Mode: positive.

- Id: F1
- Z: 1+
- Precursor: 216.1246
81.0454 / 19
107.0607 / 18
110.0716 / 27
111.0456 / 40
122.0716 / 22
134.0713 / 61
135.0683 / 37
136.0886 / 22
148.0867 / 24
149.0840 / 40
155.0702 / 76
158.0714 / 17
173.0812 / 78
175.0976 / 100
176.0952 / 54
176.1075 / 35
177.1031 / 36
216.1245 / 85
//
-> The ion is C11H14N5+. This ion alone may not settle the call. Estimated probability 0.91. Elutes at 627 s.
Peak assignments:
- 216.1245 C11H14N5+ precursor
- 176.0952 C8H10N5+
- 175.0976 C9H11N4+
- 173.0812 C9H9N4+
- 158.0714 C9H8N3+
- 149.0840 C7H9N4+
- 148.0867 C8H10N3+
- 136.0886 C7H10N3+
- 135.0683 C6H7N4+
- 134.0713 C7H8N3+
- 122.0716 C6H8N3+
- 110.0716 C5H8N3+
- 107.0607 C6H7N2+
- 81.0454 C4H5N2+

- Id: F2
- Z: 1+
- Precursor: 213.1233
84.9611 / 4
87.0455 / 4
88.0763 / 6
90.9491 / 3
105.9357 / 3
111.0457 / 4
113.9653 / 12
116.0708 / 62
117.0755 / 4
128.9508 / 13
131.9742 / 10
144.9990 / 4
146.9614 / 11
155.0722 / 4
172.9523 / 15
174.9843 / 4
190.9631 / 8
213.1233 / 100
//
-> The ion is C10H17N2O3+. Class: Carboxylic acids and derivatives. Possibly formed in the source. Estimated probability 0.91. Elutes at 29 s.
Peak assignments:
- 213.1233 C10H17N2O3+ precursor
- 116.0708 C5H10NO2+
- 111.0457 C6H7O2+
- 88.0763 C4H10NO+
- 87.0455 C4H7O2+

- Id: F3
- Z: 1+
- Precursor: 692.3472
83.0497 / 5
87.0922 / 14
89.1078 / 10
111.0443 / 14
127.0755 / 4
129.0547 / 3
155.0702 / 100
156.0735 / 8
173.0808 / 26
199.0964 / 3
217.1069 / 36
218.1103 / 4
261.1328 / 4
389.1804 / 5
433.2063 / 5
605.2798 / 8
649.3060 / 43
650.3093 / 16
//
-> The ion is C32H54NO15+. This ion alone may not settle the call. Estimated probability 0.94. Elutes at 295 s.
Peak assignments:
- 649.3060 C30H49O15+
- 605.2798 C28H45O14+
- 433.2063 C20H33O10+
- 389.1804 C18H29O9+
- 261.1328 C12H21O6+
- 217.1069 C10H17O5+
- 173.0808 C8H13O4+
- 111.0443 C6H7O2+
- 83.0497 C5H7O+

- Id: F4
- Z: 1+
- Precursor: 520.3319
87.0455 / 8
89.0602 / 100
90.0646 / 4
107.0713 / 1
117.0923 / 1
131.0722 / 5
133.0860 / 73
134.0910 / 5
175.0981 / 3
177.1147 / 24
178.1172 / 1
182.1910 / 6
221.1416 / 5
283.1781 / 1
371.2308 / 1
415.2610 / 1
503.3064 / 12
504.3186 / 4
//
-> The ion is C22H50NO12+. Estimated probability 0.98. Elutes at 150 s.
Peak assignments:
- 503.3064 C22H47O12+
- 182.1910 C12H24N+
- 131.0722 C6H11O3+
- 89.0602 C4H9O2+
- 87.0455 C4H7O2+

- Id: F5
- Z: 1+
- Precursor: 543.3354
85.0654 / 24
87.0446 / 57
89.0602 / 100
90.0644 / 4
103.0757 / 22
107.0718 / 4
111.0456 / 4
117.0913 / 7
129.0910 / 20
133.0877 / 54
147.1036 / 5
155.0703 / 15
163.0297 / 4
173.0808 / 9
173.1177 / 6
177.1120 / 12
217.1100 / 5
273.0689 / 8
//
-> C25H51O12+; most likely C25H50O12 as [M+H]+. No structure assigned. Class: Organooxygen compounds. Estimated probability 0.91. Elutes at 258 s.
Ranked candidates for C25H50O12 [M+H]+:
- 30% C=CCOCCOCCOCCOCCOCCOCCOCCOCCOCCOCCOCCO
- 70% something else
Peak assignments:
- 177.1120 C8H17O4+
- 173.1177 C9H17O3+
- 173.0808 C8H13O4+
- 147.1036 C7H15O3+
- 129.0910 C7H13O2+
- 117.0913 C6H13O2+
- 111.0456 C6H7O2+
- 107.0718 C4H11O3+
- 103.0757 C5H11O2+
- 89.0602 C4H9O2+
- 87.0446 C4H7O2+
- 85.0654 C5H9O+

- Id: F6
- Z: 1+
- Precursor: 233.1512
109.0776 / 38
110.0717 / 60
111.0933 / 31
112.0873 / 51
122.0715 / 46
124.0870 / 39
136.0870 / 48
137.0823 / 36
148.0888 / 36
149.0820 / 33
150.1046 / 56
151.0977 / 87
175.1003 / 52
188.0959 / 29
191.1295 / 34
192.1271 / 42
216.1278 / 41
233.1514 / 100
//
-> The ion is C11H17N6+. This ion alone may not settle the call. Estimated probability 0.93. Elutes at 644 s.
Peak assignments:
- 233.1514 C11H17N6+ precursor
- 191.1295 C10H15N4+
- 151.0977 C7H11N4+
- 150.1046 C8H12N3+
- 149.0820 C7H9N4+
- 148.0888 C8H10N3+
- 137.0823 C6H9N4+
- 136.0870 C7H10N3+
- 124.0870 C6H10N3+
- 122.0715 C6H8N3+
- 112.0873 C5H10N3+
- 111.0933 C6H11N2+
- 110.0717 C5H8N3+
- 109.0776 C6H9N2+

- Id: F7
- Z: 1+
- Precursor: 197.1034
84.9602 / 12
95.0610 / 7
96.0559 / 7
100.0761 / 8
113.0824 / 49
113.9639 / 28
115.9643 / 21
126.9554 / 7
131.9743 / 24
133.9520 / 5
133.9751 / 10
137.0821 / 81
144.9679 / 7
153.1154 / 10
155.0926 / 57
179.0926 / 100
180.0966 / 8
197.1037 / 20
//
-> C8H13N4O2+; most likely C8H12N4O2 as [M+H]+. No structure assigned. Estimated probability 0.92. Elutes at 668 s.
Peak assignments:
- 197.1037 C8H13N4O2+ precursor
- 179.0926 C8H11N4O+
- 155.0926 C6H11N4O+
- 153.1154 C7H13N4+
- 137.0821 C6H9N4+
- 113.0824 C4H9N4+
- 100.0761 C5H10NO+
- 96.0559 C4H6N3+
- 95.0610 C5H7N2+

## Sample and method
Source: Homo sapiens
MS platform: Q Exactive
Study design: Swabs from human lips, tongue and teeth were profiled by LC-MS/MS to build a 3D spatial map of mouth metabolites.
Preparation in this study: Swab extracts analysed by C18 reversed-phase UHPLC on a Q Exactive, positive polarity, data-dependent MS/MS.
Method: C18 RP-UHPLC, Q Exactive, positive mode
Material: mouth swab
Study: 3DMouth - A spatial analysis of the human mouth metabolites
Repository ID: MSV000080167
